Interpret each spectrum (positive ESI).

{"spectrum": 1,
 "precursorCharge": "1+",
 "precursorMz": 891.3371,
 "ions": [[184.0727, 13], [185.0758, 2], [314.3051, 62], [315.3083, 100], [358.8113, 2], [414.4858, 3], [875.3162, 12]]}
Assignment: No confident match or formula. It comes off at 1717 s.

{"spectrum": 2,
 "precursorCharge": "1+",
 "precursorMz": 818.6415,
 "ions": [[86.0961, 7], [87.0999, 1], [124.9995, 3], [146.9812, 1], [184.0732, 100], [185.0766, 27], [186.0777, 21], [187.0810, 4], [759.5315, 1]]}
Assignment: Unknown. It comes off at 1722 s.

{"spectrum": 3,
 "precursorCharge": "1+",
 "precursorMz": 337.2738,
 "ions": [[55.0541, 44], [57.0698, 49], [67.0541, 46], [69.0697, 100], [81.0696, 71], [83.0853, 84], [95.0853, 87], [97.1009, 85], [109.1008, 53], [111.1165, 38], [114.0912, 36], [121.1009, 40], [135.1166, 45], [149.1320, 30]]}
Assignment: Ion formula C21H37O3+; adduct and structure open. May be an in-source fragment. Estimated probability 0.95. It comes off at 1722 s.
Peak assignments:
  55.0541 C4H7+
  57.0698 C4H9+
  67.0541 C5H7+
  69.0697 C5H9+
  81.0696 C6H9+
  83.0853 C6H11+
  95.0853 C7H11+
  97.1009 C7H13+
  109.1008 C8H13+
  111.1165 C8H15+
  121.1009 C9H13+
  135.1166 C10H15+
  149.1320 C11H17+

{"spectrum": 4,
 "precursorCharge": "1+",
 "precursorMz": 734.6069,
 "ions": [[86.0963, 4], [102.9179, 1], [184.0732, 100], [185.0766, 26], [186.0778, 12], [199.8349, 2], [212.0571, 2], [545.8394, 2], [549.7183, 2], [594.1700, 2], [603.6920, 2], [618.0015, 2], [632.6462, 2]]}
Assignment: [M+H]+ of PC O-33:0, C41H84NO7P (rule-based lipid annotation). It comes off at 1723 s.
Peak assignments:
  86.0963 C5H12N+
  184.0732 C5H15NO4P+

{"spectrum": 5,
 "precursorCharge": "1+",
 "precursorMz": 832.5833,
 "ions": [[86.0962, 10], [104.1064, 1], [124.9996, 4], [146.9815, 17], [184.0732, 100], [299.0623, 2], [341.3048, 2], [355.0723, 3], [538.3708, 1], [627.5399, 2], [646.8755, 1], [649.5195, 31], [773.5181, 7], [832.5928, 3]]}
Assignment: Ion C48H83NO8P+, likely [M+H]+ of C48H82NO8P; structure open. Class: Glycerophospholipids. Estimated probability 0.96. It comes off at 1725 s.
Peak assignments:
  86.0962 C5H12N+
  184.0732 C5H15NO4P+

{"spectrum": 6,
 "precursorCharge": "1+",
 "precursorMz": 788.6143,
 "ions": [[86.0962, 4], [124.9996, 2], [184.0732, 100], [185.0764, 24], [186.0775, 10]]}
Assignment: Lipid: PC 36:1 (C44H86NO8P, [M+H]+). It comes off at 1727 s.
Peak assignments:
  86.0962 C5H12N+
  184.0732 C5H15NO4P+

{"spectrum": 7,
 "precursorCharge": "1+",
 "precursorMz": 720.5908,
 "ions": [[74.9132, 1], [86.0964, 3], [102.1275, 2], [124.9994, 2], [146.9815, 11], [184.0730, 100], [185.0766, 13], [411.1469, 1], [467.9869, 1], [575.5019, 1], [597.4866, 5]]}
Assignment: Lipid PC O-32:0 (C40H82NO7P, [M+H]+); chains and positions are not fixed. Estimated probability 0.90. It comes off at 1728 s.
Peak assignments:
  184.0730 C5H15NO4P+

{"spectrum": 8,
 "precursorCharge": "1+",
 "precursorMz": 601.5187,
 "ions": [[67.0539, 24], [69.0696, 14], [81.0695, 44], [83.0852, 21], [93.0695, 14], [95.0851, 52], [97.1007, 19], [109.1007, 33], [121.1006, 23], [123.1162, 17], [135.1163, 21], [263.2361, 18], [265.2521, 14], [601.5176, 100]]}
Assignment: Ion C39H69O4+, likely [M+H-H2O]+ of C39H70O5; structure open. Class: Glycerolipids. Estimated probability 0.93. It comes off at 1728 s.
Peak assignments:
  67.0539 C5H7+
  69.0696 C5H9+
  81.0695 C6H9+
  83.0852 C6H11+
  93.0695 C7H9+
  95.0851 C7H11+
  97.1007 C7H13+
  109.1007 C8H13+
  121.1006 C9H13+
  123.1162 C9H15+
  135.1163 C10H15+
  263.2361 C18H31O+
  265.2521 C18H33O+
  601.5176 C39H69O4+ precursor

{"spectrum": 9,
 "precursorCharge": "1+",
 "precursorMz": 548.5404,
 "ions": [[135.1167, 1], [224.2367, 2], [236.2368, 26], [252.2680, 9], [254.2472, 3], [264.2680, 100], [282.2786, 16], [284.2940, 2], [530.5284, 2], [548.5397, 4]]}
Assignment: [M+H-H2O]+ of Cer 18:1;O2/18:0, C36H71NO3 (rule-based lipid annotation). It comes off at 1730 s.
Peak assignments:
  236.2368 C16H30N+
  252.2680 C17H34N+
  264.2680 C18H34N+
  282.2786 C18H36NO+
  548.5397 C36H70NO2+ precursor

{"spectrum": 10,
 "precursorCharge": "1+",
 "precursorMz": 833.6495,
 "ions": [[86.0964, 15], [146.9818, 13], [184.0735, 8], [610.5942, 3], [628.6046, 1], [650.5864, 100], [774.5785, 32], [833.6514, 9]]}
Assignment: Ion C47H91N2NaO6P+, likely [M+Na]+ of C47H91N2O6P; structure open. Estimated probability 0.99. It comes off at 1731 s.
Peak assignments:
  86.0964 C5H12N+
  146.9818 C2H5NaO4P+
  650.5864 C44H76NO2+
  833.6514 C47H91N2NaO6P+ precursor

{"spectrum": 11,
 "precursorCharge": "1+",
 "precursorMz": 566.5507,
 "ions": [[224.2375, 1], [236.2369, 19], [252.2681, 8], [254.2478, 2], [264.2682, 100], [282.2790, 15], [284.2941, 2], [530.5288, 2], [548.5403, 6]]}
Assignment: Cer 18:1;O2/18:0, C36H71NO3, [M+H]+; ceramide by its class-specific fragments. It comes off at 1731 s.
Peak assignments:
  236.2369 C16H30N+
  252.2681 C17H34N+
  264.2682 C18H34N+
  282.2790 C18H36NO+
  548.5403 C36H70NO2+ loss of H2O

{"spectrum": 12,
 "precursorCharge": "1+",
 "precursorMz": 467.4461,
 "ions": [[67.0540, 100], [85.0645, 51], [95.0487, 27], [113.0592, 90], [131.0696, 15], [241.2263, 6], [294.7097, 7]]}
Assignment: Level 4: C30H58O3 | [M+H]+. It comes off at 1734 s.
Peak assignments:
  67.0540 C5H7+
  85.0645 C5H9O+
  95.0487 C6H7O+
  113.0592 C6H9O2+
  131.0696 C6H11O3+

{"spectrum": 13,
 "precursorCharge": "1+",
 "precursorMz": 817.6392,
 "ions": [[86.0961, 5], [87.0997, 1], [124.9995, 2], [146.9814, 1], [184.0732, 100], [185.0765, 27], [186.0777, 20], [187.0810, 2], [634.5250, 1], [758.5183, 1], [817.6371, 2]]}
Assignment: Unassigned. It comes off at 1736 s.

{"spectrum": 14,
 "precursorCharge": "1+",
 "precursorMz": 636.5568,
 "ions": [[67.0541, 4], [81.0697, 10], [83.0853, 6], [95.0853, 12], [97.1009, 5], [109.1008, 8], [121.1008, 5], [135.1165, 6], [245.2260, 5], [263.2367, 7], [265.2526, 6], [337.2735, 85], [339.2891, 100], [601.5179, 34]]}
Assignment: Fragments are those of a diacylglycerol. Mass fits DG 18:1_18:2, C39H70O5, as [M+NH4]+. It comes off at 1737 s.
Peak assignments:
  67.0541 C5H7+
  81.0697 C6H9+
  83.0853 C6H11+
  95.0853 C7H11+
  97.1009 C7H13+
  109.1008 C8H13+
  121.1008 C9H13+
  135.1165 C10H15+
  245.2260 C18H29+
  263.2367 C18H31O+
  265.2526 C18H33O+
  337.2735 C21H37O3+
  339.2891 C21H39O3+
  601.5179 C39H69O4+ loss of H2O + NH3

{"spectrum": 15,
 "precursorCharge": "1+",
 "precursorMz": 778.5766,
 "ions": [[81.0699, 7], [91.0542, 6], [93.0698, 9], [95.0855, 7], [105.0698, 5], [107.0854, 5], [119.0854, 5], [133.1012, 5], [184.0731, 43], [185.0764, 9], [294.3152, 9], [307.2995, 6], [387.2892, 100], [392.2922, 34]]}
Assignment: Ion formula C45H81NO7P+; adduct and structure open. Class: Glycerophospholipids. Estimated probability 1.00. It comes off at 1737 s.
Peak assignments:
  81.0699 C6H9+
  91.0542 C7H7+
  93.0698 C7H9+
  95.0855 C7H11+
  105.0698 C8H9+
  107.0854 C8H11+
  119.0854 C9H11+
  133.1012 C10H13+
  184.0731 C5H15NO4P+
  294.3152 C20H40N+
  307.2995 C21H39O+
  387.2892 C25H39O3+

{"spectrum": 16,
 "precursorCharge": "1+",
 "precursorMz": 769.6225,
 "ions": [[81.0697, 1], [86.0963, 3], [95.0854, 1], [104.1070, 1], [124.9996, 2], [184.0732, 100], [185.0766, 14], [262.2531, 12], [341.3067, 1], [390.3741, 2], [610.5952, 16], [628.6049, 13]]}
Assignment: Ion formula C44H86N2O6P+; adduct and structure open. Estimated probability 0.96. It comes off at 1738 s.
Peak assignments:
  184.0732 C5H15NO4P+
  262.2531 C18H32N+

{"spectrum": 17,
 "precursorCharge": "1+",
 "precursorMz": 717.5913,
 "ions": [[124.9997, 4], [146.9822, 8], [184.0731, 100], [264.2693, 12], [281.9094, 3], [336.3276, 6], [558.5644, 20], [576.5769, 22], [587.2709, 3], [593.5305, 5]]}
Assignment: Ion formula C40H82N2O6P+; adduct and structure open. Class: Organic phosphoric acids and derivatives. Estimated probability 0.99. It comes off at 1742 s.
Peak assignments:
  184.0731 C5H15NO4P+

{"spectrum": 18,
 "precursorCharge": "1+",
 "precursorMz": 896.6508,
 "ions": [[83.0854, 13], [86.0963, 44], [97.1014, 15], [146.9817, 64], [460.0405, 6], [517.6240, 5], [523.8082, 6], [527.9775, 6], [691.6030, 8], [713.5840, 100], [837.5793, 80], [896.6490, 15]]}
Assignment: Ion C52H92NNaO7P+, likely [M+Na]+ of C52H92NO7P; structure open. Class: Glycerophospholipids. Estimated probability 0.90. It comes off at 1742 s.
Peak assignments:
  83.0854 C6H11+
  86.0963 C5H12N+
  97.1014 C7H13+
  146.9817 C2H5NaO4P+
  896.6490 C52H92NNaO7P+ precursor

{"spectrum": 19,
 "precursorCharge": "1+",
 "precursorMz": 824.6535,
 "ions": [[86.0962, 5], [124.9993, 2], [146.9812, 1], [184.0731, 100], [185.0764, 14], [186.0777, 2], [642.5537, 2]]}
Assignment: ether phosphatidylcholine; PC O-40:4; C48H90NO7P; [M+H]+. It comes off at 1743 s.
Peak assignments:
  86.0962 C5H12N+
  184.0731 C5H15NO4P+

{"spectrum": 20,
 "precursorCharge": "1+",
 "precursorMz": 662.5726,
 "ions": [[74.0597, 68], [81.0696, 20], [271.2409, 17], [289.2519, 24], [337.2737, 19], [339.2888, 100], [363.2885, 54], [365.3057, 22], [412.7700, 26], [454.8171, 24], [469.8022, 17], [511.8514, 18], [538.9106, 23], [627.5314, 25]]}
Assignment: Ion formula C41H76NO5+; adduct and structure open. Class: Glycerolipids. Estimated probability 0.99. It comes off at 1750 s.
Peak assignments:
  81.0696 C6H9+
  271.2409 C20H31+
  289.2519 C20H33O+
  337.2737 C21H37O3+
  339.2888 C21H39O3+
  363.2885 C23H39O3+
  627.5314 C41H71O4+ loss of H2O + NH3

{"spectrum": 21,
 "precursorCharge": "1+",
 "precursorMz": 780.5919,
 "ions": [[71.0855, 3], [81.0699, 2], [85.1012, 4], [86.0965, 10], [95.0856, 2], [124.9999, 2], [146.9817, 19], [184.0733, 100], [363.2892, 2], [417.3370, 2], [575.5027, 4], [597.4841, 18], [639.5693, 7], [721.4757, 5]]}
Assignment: Ion formula C45H83NO7P+; adduct and structure open. Class: Glycerophospholipids. Estimated probability 0.99. It comes off at 1754 s.
Peak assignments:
  86.0965 C5H12N+
  184.0733 C5H15NO4P+
  575.5027 C37H67O4+
  639.5693 C43H75O3+

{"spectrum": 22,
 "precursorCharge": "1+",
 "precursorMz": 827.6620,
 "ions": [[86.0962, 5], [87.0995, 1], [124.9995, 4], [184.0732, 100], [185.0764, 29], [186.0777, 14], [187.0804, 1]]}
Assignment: No confident match or formula. It comes off at 1755 s.

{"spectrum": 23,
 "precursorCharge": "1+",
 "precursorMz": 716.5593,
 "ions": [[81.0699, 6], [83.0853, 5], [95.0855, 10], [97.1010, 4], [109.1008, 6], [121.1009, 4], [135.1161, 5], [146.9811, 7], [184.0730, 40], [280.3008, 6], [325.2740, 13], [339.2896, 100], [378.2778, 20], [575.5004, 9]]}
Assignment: Ion C40H79NO7P+, likely [M+H]+ of C40H78NO7P; structure open. Estimated probability 0.93. It comes off at 1755 s.
Peak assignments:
  81.0699 C6H9+
  83.0853 C6H11+
  95.0855 C7H11+
  97.1010 C7H13+
  109.1008 C8H13+
  121.1009 C9H13+
  135.1161 C10H15+
  184.0730 C5H15NO4P+
  325.2740 C20H37O3+
  339.2896 C21H39O3+
  378.2778 C26H36NO+
  575.5004 C37H67O4+

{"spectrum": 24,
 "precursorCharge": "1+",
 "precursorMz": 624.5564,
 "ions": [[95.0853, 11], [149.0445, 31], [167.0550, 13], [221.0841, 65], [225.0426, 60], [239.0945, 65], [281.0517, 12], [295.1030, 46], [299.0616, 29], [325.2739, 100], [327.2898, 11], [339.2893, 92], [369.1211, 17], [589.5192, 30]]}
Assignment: DG 17:1_18:1, C38H70O5, [M+NH4]+; diacylglycerol by its class-specific fragments. It comes off at 1765 s.
Peak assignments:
  95.0853 C7H11+
  149.0445 C5H9O5+
  325.2739 C20H37O3+
  339.2893 C21H39O3+
  589.5192 C38H69O4+ loss of H2O + NH3

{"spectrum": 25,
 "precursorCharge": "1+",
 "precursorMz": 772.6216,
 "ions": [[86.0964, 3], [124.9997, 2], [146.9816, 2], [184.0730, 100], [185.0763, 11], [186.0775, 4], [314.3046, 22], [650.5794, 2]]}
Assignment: Lipid: PC O-36:2 (C44H86NO7P, [M+H]+). Only the total of carbons and double bonds is known. It comes off at 1767 s.
Peak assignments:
  184.0730 C5H15NO4P+
  314.3046 C19H40NO2+

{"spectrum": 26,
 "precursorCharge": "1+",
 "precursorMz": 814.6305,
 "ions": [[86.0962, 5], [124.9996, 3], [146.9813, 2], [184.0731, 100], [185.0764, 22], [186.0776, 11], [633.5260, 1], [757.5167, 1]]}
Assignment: Lipid: PC 38:2 (C46H88NO8P, [M+H]+). It comes off at 1767 s.
Peak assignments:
  86.0962 C5H12N+
  184.0731 C5H15NO4P+

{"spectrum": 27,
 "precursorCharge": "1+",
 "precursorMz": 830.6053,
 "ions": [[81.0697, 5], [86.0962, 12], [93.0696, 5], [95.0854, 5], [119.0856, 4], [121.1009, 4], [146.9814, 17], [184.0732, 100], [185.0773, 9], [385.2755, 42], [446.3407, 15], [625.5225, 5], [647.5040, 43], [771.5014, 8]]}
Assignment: Ion formula C49H85NO7P+; adduct and structure open. Estimated probability 0.99. It comes off at 1767 s.
Peak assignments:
  81.0697 C6H9+
  86.0962 C5H12N+
  93.0696 C7H9+
  95.0854 C7H11+
  121.1009 C9H13+
  184.0732 C5H15NO4P+
  385.2755 C28H35N+•
  446.3407 C31H44NO+

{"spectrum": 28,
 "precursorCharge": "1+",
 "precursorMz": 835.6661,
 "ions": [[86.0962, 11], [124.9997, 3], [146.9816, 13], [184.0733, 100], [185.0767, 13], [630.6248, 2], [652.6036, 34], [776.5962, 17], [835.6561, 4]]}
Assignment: Ion formula C47H93N2NaO6P+; adduct and structure open. Class: Sphingolipids. Estimated probability 0.99. It comes off at 1768 s.
Peak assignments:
  86.0962 C5H12N+
  146.9816 C2H5NaO4P+
  835.6561 C47H93N2NaO6P+ precursor

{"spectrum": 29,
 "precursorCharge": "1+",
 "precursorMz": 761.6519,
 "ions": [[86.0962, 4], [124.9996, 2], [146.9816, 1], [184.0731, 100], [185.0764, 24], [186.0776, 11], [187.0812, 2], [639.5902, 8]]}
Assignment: sphingomyelin; SM 38:0;O2; C43H89N2O6P; [M+H]+. Only the total of carbons and double bonds is known. It comes off at 1770 s.
Peak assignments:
  184.0731 C5H15NO4P+

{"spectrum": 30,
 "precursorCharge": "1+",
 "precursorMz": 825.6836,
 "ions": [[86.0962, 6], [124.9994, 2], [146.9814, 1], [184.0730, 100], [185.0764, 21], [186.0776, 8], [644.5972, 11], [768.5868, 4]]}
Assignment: Ion formula C48H94N2O6P+; adduct and structure open. Estimated probability 0.99. It comes off at 1772 s.
Peak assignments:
  86.0962 C5H12N+
  184.0730 C5H15NO4P+
  644.5972 C42H78NO3+

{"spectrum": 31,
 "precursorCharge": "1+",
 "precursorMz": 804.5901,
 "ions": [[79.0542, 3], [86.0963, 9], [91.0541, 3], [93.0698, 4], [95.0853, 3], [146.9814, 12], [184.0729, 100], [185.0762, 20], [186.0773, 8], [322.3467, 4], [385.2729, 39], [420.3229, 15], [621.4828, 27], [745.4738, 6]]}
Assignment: Ion C47H83NO7P+, likely [M+H]+ of C47H82NO7P; structure open. Class: Glycerophospholipids. Estimated probability 0.91. It comes off at 1773 s.
Peak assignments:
  86.0963 C5H12N+
  184.0729 C5H15NO4P+
  322.3467 C22H44N+
  385.2729 C25H37O3+
  420.3229 C22H47NO4P+
  621.4828 C34H70O7P+

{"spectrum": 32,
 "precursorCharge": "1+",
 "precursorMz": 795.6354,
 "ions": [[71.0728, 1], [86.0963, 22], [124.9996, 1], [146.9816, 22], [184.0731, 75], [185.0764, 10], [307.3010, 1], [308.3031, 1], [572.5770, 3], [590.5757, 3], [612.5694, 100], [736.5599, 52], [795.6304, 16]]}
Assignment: Ion C44H89N2NaO6P+, likely [M+Na]+ of C44H89N2O6P; structure open. Estimated probability 0.91. It comes off at 1774 s.
Peak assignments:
  86.0963 C5H12N+
  146.9816 C2H5NaO4P+
  736.5599 C41H80NNaO6P+ loss of C3H9N
  795.6304 C44H89N2NaO6P+ precursor

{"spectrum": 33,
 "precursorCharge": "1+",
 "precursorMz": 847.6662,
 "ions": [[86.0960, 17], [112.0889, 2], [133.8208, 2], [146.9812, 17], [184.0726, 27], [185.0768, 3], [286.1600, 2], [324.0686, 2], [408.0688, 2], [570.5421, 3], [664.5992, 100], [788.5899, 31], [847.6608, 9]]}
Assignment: Ion C48H93N2NaO6P+, likely [M+Na]+ of C48H93N2O6P; structure open. Estimated probability 0.92. It comes off at 1775 s.
Peak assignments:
  86.0960 C5H12N+
  146.9812 C2H5NaO4P+
  788.5899 C45H84NNaO6P+ loss of C3H9N
  847.6608 C48H93N2NaO6P+ precursor

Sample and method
Source: Homo sapiens
MS platform: Orbitrap Eclipse
Preparation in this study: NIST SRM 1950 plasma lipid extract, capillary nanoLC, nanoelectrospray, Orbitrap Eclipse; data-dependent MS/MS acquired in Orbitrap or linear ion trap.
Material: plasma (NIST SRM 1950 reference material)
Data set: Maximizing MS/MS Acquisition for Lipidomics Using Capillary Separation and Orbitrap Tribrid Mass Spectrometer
